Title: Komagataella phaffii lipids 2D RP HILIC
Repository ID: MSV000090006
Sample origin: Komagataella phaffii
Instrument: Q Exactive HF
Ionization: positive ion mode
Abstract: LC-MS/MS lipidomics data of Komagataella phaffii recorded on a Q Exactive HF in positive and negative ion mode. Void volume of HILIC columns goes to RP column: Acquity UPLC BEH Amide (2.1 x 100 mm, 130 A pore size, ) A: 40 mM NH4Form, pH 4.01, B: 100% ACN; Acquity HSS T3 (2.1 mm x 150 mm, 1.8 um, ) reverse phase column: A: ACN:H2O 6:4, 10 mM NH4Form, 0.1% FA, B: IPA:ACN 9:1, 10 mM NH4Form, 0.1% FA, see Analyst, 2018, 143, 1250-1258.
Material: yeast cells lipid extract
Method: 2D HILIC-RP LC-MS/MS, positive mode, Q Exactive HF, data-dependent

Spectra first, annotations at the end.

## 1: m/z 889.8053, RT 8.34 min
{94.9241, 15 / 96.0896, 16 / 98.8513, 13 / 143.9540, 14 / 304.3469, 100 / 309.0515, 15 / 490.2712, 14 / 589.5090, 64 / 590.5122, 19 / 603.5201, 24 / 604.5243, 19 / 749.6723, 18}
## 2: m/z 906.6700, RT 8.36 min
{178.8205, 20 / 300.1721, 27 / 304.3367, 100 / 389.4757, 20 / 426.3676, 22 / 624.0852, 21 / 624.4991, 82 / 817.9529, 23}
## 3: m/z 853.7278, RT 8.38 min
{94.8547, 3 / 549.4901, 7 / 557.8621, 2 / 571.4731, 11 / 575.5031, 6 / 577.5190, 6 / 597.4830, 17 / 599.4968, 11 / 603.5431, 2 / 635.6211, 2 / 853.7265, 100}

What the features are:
1 (889.8053): Not annotated.
2 (906.6700): No confident match or formula.
3 (853.7278): Likely formula C53H98O6 ([M+Na]+, ion C53H98NaO6+). Class: Glycerolipids.
Peak assignments: 549.4901 C35H65O4+; 571.4731 C37H63O4+; 597.4830 C37H66NaO4+; 853.7265 precursor
